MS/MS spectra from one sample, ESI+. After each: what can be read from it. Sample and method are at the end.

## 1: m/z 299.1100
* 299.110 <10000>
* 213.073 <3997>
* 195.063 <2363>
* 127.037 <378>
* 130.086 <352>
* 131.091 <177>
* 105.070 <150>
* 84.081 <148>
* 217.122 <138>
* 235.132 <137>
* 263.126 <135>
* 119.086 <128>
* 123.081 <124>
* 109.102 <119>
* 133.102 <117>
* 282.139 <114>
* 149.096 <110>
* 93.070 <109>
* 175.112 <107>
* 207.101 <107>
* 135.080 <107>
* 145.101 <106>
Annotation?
C12H20NaO7+; most likely C12H20O7 as [M+Na]+. No structure assigned. Retention 5.0 min.
Peak formulas, by exact mass: 299.110 C12H20NaO7+ (precursor); 213.073 C8H14NaO5+ loss of C4H6O2; 195.063 C8H12NaO4+; 127.037 C4H8NaO3+
Ranked candidates for C12H20O7 [M+Na]+: 3R-[3R-(3R-Hydroxybutyryloxy)-butyryloxy)buteric acid, CC(O)CC(=O)OC(C)CC(=O)OC(C)CC(=O)O (0.49); not listed (0.51)

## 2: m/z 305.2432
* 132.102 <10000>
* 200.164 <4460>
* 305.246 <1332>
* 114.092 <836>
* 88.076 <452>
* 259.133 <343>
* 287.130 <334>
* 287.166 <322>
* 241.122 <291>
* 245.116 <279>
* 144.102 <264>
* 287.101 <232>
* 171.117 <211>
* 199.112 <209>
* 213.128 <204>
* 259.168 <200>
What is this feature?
C15H33N2O4+; most likely C15H32N2O4 as [M+H]+. No structure assigned. Retention 5.9 min.
Peak formulas, by exact mass: 305.246 C15H33N2O4+ (precursor); 200.164 C11H22NO2+; 132.102 C6H14NO2+; 114.092 C6H12NO+; 88.076 C4H10NO+

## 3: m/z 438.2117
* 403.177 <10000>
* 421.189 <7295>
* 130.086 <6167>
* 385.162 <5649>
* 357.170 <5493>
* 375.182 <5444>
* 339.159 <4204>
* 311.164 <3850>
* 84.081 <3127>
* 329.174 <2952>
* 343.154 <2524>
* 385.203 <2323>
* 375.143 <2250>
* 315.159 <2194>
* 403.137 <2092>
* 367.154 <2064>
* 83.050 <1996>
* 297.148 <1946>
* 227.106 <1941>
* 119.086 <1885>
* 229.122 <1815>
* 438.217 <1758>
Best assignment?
Ion formula C22H32NO8+; adduct and structure open. Retention 6.4 min.
Peak formulas, by exact mass: 438.217 C22H32NO8+ (precursor); 403.177 C22H27O7+ loss of H2O + NH3; 375.182 C21H27O6+ loss of CH5NO2; 367.154 C22H23O5+ loss of H9NO3; 357.170 C21H25O5+ loss of CH7NO3; 339.159 C21H23O4+ loss of CH9NO4; 315.159 C19H23O4+; 311.164 C20H23O3+; 229.122 C15H17O2+; 119.086 C9H11+; 83.050 C5H7O+

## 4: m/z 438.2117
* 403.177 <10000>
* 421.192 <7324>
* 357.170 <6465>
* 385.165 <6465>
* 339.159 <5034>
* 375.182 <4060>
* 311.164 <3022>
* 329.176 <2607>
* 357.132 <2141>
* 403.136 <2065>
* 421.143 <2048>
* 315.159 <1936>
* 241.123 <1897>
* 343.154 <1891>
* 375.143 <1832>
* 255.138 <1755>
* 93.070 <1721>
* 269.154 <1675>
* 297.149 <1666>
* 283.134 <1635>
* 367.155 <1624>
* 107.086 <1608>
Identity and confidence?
C22H32NO8+; most likely C22H28O8 as [M+NH4]+. No structure assigned. Retention 6.0 min.
Peak formulas, by exact mass: 403.177 C22H27O7+ loss of H2O + NH3; 385.165 C22H25O6+ loss of 2 H2O + NH3; 375.182 C21H27O6+ loss of CH5NO2; 367.155 C22H23O5+ loss of H9NO3; 357.170 C21H25O5+ loss of CH7NO3; 343.154 C20H23O5+ loss of C2H9NO3; 339.159 C21H23O4+ loss of CH9NO4; 329.176 C20H25O4+; 315.159 C19H23O4+; 311.164 C20H23O3+; 297.149 C19H21O3+; 269.154 C18H21O2+; 255.138 C17H19O2+; 241.123 C16H17O2+; 107.086 C8H11+; 93.070 C7H9+

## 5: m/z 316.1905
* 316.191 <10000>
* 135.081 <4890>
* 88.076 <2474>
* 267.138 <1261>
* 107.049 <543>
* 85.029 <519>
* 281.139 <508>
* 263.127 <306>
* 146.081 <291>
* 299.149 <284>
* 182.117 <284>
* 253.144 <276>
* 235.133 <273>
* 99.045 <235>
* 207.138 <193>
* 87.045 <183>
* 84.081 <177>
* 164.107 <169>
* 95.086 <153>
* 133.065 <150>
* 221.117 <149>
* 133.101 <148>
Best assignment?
C19H26NO3+; most likely C19H25NO3 as [M+H]+. No structure assigned. Retention 5.9 min.
Peak formulas, by exact mass: 316.191 C19H26NO3+ (precursor); 267.138 C18H19O2+ loss of CH7NO; 235.133 C14H19O3+ loss of C5H7N; 182.117 C10H16NO2+; 146.081 C6H12NO3+; 135.081 C9H11O+; 107.049 C7H7O+; 99.045 C5H7O2+; 88.076 C4H10NO+; 85.029 C4H5O2+

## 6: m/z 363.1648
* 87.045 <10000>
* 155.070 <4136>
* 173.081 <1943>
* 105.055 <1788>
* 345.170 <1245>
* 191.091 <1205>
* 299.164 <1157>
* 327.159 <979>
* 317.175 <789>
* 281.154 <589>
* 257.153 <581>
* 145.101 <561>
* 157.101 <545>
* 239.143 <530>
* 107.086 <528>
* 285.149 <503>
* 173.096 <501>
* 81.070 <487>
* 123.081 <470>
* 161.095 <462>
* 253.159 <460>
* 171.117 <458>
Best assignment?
C16H27O9+; most likely C16H26O9 as [M+H]+. No structure assigned. Likely class: Carboxylic acids and derivatives. Retention 6.2 min.
Peak formulas, by exact mass: 191.091 C8H15O5+; 173.096 C12H13O+; 173.081 C8H13O4+; 171.117 C13H15+; 157.101 C12H13+; 155.070 C8H11O3+; 145.101 C11H13+; 123.081 C8H11O+; 107.086 C8H11+; 105.055 C4H9O3+; 87.045 C4H7O2+; 81.070 C6H9+
Ranked candidates for C16H26O9 [M+H]+: CC(O)CC(=O)OC(C)CC(=O)OC(C)CC(=O)OC(C)CC(=O)O (0.50); not listed (0.50)

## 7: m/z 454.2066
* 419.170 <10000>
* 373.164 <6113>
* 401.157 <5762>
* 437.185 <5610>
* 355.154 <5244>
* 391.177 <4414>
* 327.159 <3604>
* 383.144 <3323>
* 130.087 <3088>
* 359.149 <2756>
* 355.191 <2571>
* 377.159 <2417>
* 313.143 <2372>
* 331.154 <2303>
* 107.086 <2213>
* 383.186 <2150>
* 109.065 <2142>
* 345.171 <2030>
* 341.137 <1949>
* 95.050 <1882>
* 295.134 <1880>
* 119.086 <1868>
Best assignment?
Ion formula C22H32NO9+; adduct and structure open. Retention 5.8 min.
Peak formulas, by exact mass: 419.170 C22H27O8+ loss of H2O + NH3; 391.177 C21H27O7+ loss of CH5NO2; 377.159 C20H25O7+ loss of C2H7NO2; 373.164 C21H25O6+ loss of CH7NO3; 359.149 C20H23O6+ loss of C2H9NO3; 345.171 C20H25O5+; 327.159 C20H23O4+; 313.143 C19H21O4+; 295.134 C19H19O3+; 119.086 C9H11+; 109.065 C7H9O+; 107.086 C8H11+; 95.050 C6H7O+

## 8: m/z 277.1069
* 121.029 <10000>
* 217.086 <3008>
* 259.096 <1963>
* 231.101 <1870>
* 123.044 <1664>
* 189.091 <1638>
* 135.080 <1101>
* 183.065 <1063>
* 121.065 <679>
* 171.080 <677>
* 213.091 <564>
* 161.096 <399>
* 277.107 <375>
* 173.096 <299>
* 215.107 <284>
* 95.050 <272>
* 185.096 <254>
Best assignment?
C15H17O5+; most likely C15H16O5 as [M+H]+. No structure assigned. Retention 5.8 min.
Peak formulas, by exact mass: 277.107 C15H17O5+ (precursor); 259.096 C15H15O4+ loss of H2O; 231.101 C14H15O3+ loss of CH2O2; 217.086 C13H13O3+ loss of C2H4O2; 213.091 C14H13O2+ loss of CH2O2 + H2O; 189.091 C12H13O2+ loss of C3H4O3; 183.065 C9H11O4+ loss of C6H6O; 171.080 C12H11O+; 135.080 C9H11O+; 123.044 C7H7O2+; 121.065 C8H9O+; 121.029 C7H5O2+

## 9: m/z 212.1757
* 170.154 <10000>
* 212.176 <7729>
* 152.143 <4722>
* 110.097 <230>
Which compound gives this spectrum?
C11H22N3O+; most likely C11H21N3O as [M+H]+. No structure assigned. Retention 5.6 min.
Peak formulas, by exact mass: 212.176 C11H22N3O+ (precursor); 170.154 C10H20NO+ loss of CH2N2; 152.143 C10H18N+ loss of CH4N2O

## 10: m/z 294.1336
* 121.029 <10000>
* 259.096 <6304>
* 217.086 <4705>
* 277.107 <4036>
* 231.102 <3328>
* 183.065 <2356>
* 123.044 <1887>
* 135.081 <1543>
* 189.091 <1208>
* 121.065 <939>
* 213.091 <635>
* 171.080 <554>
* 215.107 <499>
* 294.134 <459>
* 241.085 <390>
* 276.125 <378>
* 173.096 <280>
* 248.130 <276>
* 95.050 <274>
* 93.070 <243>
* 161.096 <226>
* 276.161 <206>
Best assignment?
Ion formula C15H20NO5+; adduct and structure open. Retention 5.7 min.
Peak formulas, by exact mass: 294.134 C15H20NO5+ (precursor); 277.107 C15H17O5+ loss of NH3; 259.096 C15H15O4+ loss of H2O + NH3; 231.102 C14H15O3+ loss of CH5NO2; 217.086 C13H13O3+ loss of C2H7NO2; 215.107 C14H15O2+ loss of CH5NO3; 213.091 C14H13O2+ loss of CH7NO3; 189.091 C12H13O2+; 183.065 C9H11O4+; 171.080 C12H11O+; 135.081 C9H11O+; 123.044 C7H7O2+; 121.065 C8H9O+; 121.029 C7H5O2+

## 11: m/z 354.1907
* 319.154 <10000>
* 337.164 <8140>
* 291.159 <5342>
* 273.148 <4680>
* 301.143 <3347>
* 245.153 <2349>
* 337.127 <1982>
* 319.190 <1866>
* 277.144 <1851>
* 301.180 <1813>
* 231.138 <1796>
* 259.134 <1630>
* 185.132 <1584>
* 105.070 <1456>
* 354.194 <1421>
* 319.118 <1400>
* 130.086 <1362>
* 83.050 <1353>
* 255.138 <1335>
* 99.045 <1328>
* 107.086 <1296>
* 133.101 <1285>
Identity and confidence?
C18H28NO6+; most likely C18H24O6 as [M+NH4]+. No structure assigned. Retention 6.6 min.
Peak formulas, by exact mass: 354.194 C18H28NO6+ (precursor); 319.154 C18H23O5+ loss of H2O + NH3; 291.159 C17H23O4+ loss of CH5NO2; 277.144 C16H21O4+ loss of C2H7NO2; 259.134 C16H19O3+ loss of C2H9NO3; 255.138 C17H19O2+ loss of CH9NO4; 231.138 C15H19O2+; 133.101 C10H13+; 107.086 C8H11+; 105.070 C8H9+; 99.045 C5H7O2+; 83.050 C5H7O+

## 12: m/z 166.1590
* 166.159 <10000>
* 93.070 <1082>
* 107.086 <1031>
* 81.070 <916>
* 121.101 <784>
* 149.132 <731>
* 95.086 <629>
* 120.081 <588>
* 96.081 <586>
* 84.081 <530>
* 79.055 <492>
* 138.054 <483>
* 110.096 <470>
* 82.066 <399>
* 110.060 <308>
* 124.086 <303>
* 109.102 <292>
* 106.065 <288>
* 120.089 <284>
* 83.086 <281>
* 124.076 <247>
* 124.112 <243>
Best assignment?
Ion formula C11H20N+; adduct and structure open. May be an in-source fragment. Retention 6.4 min.
Peak formulas, by exact mass: 166.159 C11H20N+ (precursor); 149.132 C11H17+ loss of NH3; 124.112 C8H14N+ loss of C3H6; 121.101 C9H13+ loss of C2H7N; 110.096 C7H12N+ loss of C4H8; 109.102 C8H13+ loss of C3H7N; 107.086 C8H11+ loss of C3H9N; 96.081 C6H10N+ loss of C5H10; 95.086 C7H11+ loss of C4H9N; 93.070 C7H9+ loss of C4H11N; 84.081 C5H10N+ loss of C6H10; 83.086 C6H11+ loss of C5H9N; 82.066 C5H8N+ loss of C6H12; 81.070 C6H9+ loss of C5H11N; 79.055 C6H7+ loss of C5H13N

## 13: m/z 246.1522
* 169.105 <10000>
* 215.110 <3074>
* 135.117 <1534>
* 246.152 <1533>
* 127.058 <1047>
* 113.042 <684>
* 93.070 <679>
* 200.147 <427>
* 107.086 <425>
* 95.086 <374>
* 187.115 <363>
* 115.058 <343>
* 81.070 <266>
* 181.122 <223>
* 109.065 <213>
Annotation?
Ion formula C12H24NO2S+; adduct and structure open. Likely class: Carboxylic acids and derivatives. Retention 5.1 min.
Peak formulas, by exact mass: 246.152 C12H24NO2S+ (precursor); 215.110 C11H19O2S+ loss of CH5N; 200.147 C11H22NS+ loss of CH2O2; 169.105 C10H17S+ loss of C2H7NO2; 135.117 C10H15+; 127.058 C7H11S+; 113.042 C6H9S+; 107.086 C8H11+; 93.070 C7H9+

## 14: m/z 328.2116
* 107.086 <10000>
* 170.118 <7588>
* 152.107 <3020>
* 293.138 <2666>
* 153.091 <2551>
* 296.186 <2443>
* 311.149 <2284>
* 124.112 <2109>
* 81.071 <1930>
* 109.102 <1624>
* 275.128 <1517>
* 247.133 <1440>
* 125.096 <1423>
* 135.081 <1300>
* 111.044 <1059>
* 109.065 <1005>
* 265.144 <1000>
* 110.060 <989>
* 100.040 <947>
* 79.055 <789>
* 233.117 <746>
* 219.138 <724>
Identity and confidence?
Ion formula C17H30NO5+; adduct and structure open. Retention 6.1 min.
Peak formulas, by exact mass: 296.186 C16H26NO4+ loss of CH4O; 265.144 C15H21O4+ loss of C2H9NO; 247.133 C15H19O3+ loss of C2H11NO2; 219.138 C14H19O2+; 170.118 C9H16NO2+; 153.091 C9H13O2+; 152.107 C9H14NO+; 135.081 C9H11O+; 125.096 C8H13O+; 124.112 C8H14N+; 111.044 C6H7O2+; 110.060 C6H8NO+; 109.102 C8H13+; 109.065 C7H9O+; 107.086 C8H11+; 100.040 C4H6NO2+; 81.071 C6H9+; 79.055 C6H7+

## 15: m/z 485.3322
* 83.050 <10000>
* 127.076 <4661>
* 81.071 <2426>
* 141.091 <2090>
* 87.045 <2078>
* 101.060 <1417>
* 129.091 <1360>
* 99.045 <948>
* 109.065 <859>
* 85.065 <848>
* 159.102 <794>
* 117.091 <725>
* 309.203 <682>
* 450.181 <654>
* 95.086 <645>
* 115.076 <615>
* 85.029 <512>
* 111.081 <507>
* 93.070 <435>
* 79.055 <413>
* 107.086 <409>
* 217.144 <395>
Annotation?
C23H49O10+; most likely C23H48O10 as [M+H]+. No structure assigned. Likely class: Organooxygen compounds. Retention 6.1 min.
Peak formulas, by exact mass: 159.102 C8H15O3+; 141.091 C8H13O2+; 129.091 C7H13O2+; 127.076 C7H11O2+; 117.091 C6H13O2+; 115.076 C6H11O2+; 111.081 C7H11O+; 109.065 C7H9O+; 107.086 C8H11+; 101.060 C5H9O2+; 99.045 C5H7O2+; 95.086 C7H11+; 93.070 C7H9+; 87.045 C4H7O2+; 85.065 C5H9O+; 85.029 C4H5O2+; 83.050 C5H7O+; 81.071 C6H9+; 79.055 C6H7+

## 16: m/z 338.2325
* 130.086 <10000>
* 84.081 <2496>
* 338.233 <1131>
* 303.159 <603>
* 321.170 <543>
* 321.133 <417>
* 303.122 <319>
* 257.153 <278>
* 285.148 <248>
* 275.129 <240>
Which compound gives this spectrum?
Ion formula C19H32NO4+; adduct and structure open. Likely class: Carboxylic acids and derivatives. Retention 6.4 min.
Peak formulas, by exact mass: 338.233 C19H32NO4+ (precursor); 130.086 C6H12NO2+; 84.081 C5H10N+

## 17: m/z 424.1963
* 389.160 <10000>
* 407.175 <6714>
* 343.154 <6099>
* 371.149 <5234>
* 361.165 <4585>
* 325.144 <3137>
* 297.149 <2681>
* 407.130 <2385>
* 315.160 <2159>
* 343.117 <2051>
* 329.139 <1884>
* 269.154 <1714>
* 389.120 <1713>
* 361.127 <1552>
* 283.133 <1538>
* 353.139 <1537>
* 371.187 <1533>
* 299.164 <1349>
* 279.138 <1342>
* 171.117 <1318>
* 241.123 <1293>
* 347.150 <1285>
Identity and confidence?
C21H30NO8+; most likely C21H26O8 as [M+NH4]+. No structure assigned. Retention 5.4 min.
Peak formulas, by exact mass: 389.160 C21H25O7+ loss of H2O + NH3; 371.149 C21H23O6+ loss of 2 H2O + NH3; 361.165 C20H25O6+ loss of CH5NO2; 353.139 C21H21O5+ loss of H9NO3; 347.150 C19H23O6+ loss of C2H7NO2; 343.154 C20H23O5+ loss of CH7NO3; 329.139 C19H21O5+ loss of C2H9NO3; 325.144 C20H21O4+ loss of CH9NO4; 315.160 C19H23O4+; 299.164 C19H23O3+; 297.149 C19H21O3+; 283.133 C18H19O3+; 279.138 C19H19O2+; 269.154 C18H21O2+; 241.123 C16H17O2+; 171.117 C13H15+

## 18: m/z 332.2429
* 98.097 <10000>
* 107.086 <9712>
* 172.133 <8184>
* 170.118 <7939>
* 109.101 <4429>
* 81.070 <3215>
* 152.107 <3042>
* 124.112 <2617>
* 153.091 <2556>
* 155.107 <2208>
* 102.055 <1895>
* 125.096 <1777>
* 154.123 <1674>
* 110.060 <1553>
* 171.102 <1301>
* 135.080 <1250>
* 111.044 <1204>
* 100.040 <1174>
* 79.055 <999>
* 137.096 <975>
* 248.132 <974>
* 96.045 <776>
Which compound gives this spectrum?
Best ion formula, uncertain: C17H34NO5+. Retention 6.6 min.
Peak formulas, by exact mass: 172.133 C9H18NO2+; 171.102 C9H15O3+; 170.118 C9H16NO2+; 155.107 C9H15O2+; 154.123 C9H16NO+; 153.091 C9H13O2+; 152.107 C9H14NO+; 137.096 C9H13O+; 135.080 C9H11O+; 125.096 C8H13O+; 124.112 C8H14N+; 111.044 C6H7O2+; 110.060 C6H8NO+; 109.101 C8H13+; 107.086 C8H11+; 102.055 C4H8NO2+; 100.040 C4H6NO2+; 98.097 C6H12N+; 96.045 C5H6NO+; 81.070 C6H9+; 79.055 C6H7+

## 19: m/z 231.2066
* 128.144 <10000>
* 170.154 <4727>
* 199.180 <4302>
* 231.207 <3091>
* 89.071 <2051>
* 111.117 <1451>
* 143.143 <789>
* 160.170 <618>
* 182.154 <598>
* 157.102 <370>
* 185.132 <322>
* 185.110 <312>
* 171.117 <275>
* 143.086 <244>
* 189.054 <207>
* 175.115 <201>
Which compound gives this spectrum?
C12H27N2O2+; most likely C12H26N2O2 as [M+H]+. No structure assigned. Retention 5.3 min.
Peak formulas, by exact mass: 231.207 C12H27N2O2+ (precursor); 199.180 C11H23N2O+ loss of CH4O; 182.154 C11H20NO+ loss of CH7NO; 170.154 C10H20NO+ loss of C2H7NO; 160.170 C9H22NO+ loss of C3H5NO; 143.143 C9H19O+ loss of C3H8N2O; 128.144 C8H18N+; 111.117 C8H15+; 89.071 C3H9N2O+

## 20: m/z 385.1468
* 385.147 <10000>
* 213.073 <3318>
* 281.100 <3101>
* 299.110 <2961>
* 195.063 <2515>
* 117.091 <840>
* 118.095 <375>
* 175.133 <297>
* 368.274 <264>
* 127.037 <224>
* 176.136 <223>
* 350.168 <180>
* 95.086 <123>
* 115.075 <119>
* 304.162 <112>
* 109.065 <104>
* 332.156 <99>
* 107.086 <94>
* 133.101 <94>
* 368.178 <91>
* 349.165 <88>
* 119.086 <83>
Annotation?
C16H26NaO9+; most likely C16H26O9 as [M+Na]+. No structure assigned. Retention 6.2 min.
Peak formulas, by exact mass: 385.147 C16H26NaO9+ (precursor); 299.110 C12H20NaO7+ loss of C4H6O2; 281.100 C12H18NaO6+; 213.073 C8H14NaO5+; 195.063 C8H12NaO4+; 175.133 C9H19O3+; 127.037 C4H8NaO3+; 117.091 C6H13O2+
Ranked candidates for C16H26O9 [M+Na]+: CC(O)CC(=O)OC(C)CC(=O)OC(C)CC(=O)OC(C)CC(=O)O (0.46); CCC(O)C(=O)OC(CC)C(=O)OC(CC)C(=O)OC(CC)C(=O)O (0.04); not listed (0.50)

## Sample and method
Source given for the study: environmental samples
MS platform: Q Exactive
Preparation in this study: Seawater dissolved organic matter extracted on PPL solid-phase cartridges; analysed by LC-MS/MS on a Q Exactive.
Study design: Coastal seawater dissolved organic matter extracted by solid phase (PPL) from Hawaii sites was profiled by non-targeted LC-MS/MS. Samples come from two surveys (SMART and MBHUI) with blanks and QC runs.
Extract: PPL solid phase extraction
Setting: coastal survey (MBHUI)
Material: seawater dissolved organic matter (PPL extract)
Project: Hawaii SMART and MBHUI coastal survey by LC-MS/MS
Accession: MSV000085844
